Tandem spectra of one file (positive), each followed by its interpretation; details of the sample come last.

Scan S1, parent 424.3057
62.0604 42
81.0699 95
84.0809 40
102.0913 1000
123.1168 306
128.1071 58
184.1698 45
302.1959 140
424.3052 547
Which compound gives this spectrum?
Composition C24H42NO5+; not identified further. tR 275 s.
Annotated peaks: 62.0604 C2H8NO+; 81.0699 C6H9+; 84.0809 C5H10N+; 102.0913 C5H12NO+; 123.1168 C9H15+; 128.1071 C7H14NO+; 184.1698 C11H22NO+; 302.1959 C15H28NO5+; 424.3052 C24H42NO5+ precursor

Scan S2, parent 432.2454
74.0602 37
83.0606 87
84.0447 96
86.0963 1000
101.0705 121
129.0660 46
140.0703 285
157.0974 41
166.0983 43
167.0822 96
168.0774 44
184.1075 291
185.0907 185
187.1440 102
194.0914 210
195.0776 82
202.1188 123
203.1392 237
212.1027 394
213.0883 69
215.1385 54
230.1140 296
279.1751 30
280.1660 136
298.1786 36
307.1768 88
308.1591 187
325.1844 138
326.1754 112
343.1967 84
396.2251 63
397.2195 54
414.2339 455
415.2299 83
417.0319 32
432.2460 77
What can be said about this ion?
Ion C18H34N5O7+, likely [M+H]+ of C18H33N5O7; structure open. tR 274 s.
Annotated peaks: 83.0606 C4H7N2+; 84.0447 C4H6NO+; 86.0963 C5H12N+; 101.0705 C4H9N2O+; 129.0660 C5H9N2O2+; 140.0703 C7H10NO2+; 157.0974 C7H13N2O2+; 166.0983 C8H12N3O+; 167.0822 C8H11N2O2+; 168.0774 C7H10N3O2+; 184.1075 C8H14N3O2+; 185.0907 C6H11N5O2+•; 187.1440 C9H19N2O2+; 194.0914 C9H12N3O2+; 202.1188 C8H16N3O3+; 203.1392 C9H19N2O3+; 212.1027 C9H14N3O3+; 215.1385 C10H19N2O3+; 230.1140 C9H16N3O4+; 280.1660 C14H22N3O3+; 307.1768 C15H23N4O3+; 343.1967 C15H27N4O5+; 414.2339 C18H32N5O6+; 432.2460 C18H34N5O7+ precursor
Structure candidates for C18H33N5O7 [M+H]+, most likely first: CC(C)CC(NC(=O)C(NC(=O)C(N)CCC(N)=O)C(C)O)C(=O)NC(C)C(=O)O (in silico): 0.13; not listed: 0.87

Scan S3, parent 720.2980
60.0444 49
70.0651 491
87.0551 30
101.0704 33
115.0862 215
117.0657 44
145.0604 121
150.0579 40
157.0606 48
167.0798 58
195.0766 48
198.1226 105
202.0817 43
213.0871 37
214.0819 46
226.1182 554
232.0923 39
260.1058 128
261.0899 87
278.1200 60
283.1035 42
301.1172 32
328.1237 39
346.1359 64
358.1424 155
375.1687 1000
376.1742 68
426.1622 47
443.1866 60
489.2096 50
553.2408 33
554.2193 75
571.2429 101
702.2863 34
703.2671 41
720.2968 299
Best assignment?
Ion C27H46N9O12S+, likely [M+H]+ of C27H45N9O12S; structure open. Class: Polypeptides. tR 271 s.
Annotated peaks: 60.0444 C2H6NO+; 70.0651 C4H8N+; 115.0862 C5H11N2O+; 117.0657 C4H9N2O2+; 145.0604 C5H9N2O3+; 157.0606 C6H9N2O3+; 198.1226 C9H16N3O2+; 202.0817 C7H12N3O4+; 283.1035 C11H15N4O5+; 720.2968 C27H46N9O12S+ precursor

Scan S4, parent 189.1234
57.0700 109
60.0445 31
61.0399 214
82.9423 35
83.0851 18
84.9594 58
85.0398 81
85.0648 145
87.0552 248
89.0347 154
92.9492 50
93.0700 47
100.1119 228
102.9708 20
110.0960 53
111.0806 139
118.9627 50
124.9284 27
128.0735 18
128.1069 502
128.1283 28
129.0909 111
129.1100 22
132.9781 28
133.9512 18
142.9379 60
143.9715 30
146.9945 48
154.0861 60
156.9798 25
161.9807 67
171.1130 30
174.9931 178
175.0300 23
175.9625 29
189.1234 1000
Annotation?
Level 3: related to the [M+NH4]+ ion of prima-1, O=C1C2CCN(CC2)C1(CO)CO, with -CH2 (-14.0157 Da). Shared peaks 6, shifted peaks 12. So [M+NH4]+ of C8H13NO3. Treat the relationship as a lead only. tR 276 s.
Annotated peaks: 57.0700 C4H9+; 60.0445 C2H6NO+; 83.0851 C6H11+; 85.0398 C3H5N2O+; 85.0648 C5H9O+; 87.0552 C3H7N2O+; 89.0347 C2H5N2O2+; 93.0700 C7H9+; 100.1119 C6H14N+; 110.0960 C7H12N+; 111.0806 C7H11O+; 128.1069 C7H14NO+; 129.0909 C7H13O2+; 154.0861 C8H12NO2+; 171.1130 C8H15N2O2+; 189.1234 C8H17N2O3+ precursor

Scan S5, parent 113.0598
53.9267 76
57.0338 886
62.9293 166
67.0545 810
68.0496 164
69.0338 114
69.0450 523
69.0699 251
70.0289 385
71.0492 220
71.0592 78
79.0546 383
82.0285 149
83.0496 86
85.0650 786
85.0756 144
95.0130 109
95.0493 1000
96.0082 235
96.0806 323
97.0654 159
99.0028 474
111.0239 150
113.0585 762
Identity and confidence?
Composition C6H9O2+; not identified further. tR 279 s.
Annotated peaks: 57.0338 C3H5O+; 67.0545 C5H7+; 69.0338 C4H5O+; 69.0699 C5H9+; 71.0492 C4H7O+; 83.0496 C5H7O+; 85.0650 C5H9O+; 95.0493 C6H7O+; 113.0585 C6H9O2+ precursor

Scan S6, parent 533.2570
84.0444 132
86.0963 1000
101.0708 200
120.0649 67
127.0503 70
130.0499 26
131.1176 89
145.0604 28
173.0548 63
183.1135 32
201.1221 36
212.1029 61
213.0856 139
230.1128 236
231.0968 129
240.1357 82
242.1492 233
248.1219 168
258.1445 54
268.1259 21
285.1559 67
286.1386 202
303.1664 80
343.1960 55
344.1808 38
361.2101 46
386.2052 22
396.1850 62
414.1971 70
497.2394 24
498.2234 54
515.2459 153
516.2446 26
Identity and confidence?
Ion C21H37N6O10+, likely [M+H]+ of C21H36N6O10; structure open. Class: Carboxylic acids and derivatives. tR 276 s.
Annotated peaks: 84.0444 C4H6NO+; 86.0963 C5H12N+; 101.0708 C4H9N2O+; 120.0649 C4H10NO3+; 127.0503 C5H7N2O2+; 131.1176 C6H15N2O+; 173.0548 C6H9N2O4+; 212.1029 C9H14N3O3+; 213.0856 C7H11N5O3+•; 230.1128 C9H16N3O4+; 231.0968 C9H15N2O5+; 242.1492 C11H20N3O3+; 258.1445 C11H20N3O4+; 285.1559 C12H21N4O4+; 286.1386 C12H20N3O5+; 303.1664 C12H23N4O5+; 343.1960 C14H31O9+; 414.1971 C17H28N5O7+; 515.2459 C21H35N6O9+
Structure candidates for C21H36N6O10 [M+H]+, most likely first: CC(C)CC(NC(=O)C(CC(=O)O)NC(=O)CN)C(=O)NC(CCC(N)=O)C(=O)NC(C(=O)O)C(C)O (in silico): 0.11; not listed: 0.89

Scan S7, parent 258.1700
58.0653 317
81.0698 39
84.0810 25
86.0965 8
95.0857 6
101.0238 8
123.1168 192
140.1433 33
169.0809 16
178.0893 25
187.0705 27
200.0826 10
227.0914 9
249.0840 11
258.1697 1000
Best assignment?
Ion C13H24NO4+, likely [M+H]+ of C13H23NO4; structure open. tR 276 s.
Annotated peaks: 58.0653 C3H8N+; 81.0698 C6H9+; 84.0810 C5H10N+; 123.1168 C9H15+; 140.1433 C9H18N+; 258.1697 C13H24NO4+ precursor
Structure candidates for C13H23NO4 [M+H]+, most likely first: 4-oxo-4-(2,2,6,6-tetramethylpiperidin-4-yl)oxybutanoic acid, CC1(C)CC(OC(=O)CCC(=O)O)CC(C)(C)N1: 0.39; COC(=O)CC(=O)OC1CC(C)(C)NC(C)(C)C1: 0.07; not listed: 0.54

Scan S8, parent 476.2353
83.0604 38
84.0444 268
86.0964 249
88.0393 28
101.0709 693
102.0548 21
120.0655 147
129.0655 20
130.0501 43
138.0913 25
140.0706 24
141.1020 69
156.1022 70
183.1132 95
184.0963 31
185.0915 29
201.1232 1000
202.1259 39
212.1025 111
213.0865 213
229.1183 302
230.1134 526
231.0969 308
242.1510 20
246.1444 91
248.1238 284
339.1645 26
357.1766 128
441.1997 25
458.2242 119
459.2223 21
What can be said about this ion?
Ion C19H34N5O9+, likely [M+H]+ of C19H33N5O9; structure open. Class: Polypeptides. tR 276 s.
Annotated peaks: 84.0444 C4H6NO+; 86.0964 C5H12N+; 101.0709 C4H9N2O+; 120.0655 C4H10NO3+; 130.0501 C5H8NO3+; 141.1020 C7H13N2O+; 156.1022 C8H14NO2+; 183.1132 C9H15N2O2+; 201.1232 C9H17N2O3+; 212.1025 C9H14N3O3+; 213.0865 C9H13N2O4+; 229.1183 C10H17N2O4+; 230.1134 C9H16N3O4+; 231.0969 C9H15N2O5+; 246.1444 C10H20N3O4+; 248.1238 C9H18N3O5+; 357.1766 C15H25N4O6+; 458.2242 C19H32N5O8+

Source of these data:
Species: Mus musculus
Instrument: Q Exactive HF
Sample: material: pancreatic islets
Project: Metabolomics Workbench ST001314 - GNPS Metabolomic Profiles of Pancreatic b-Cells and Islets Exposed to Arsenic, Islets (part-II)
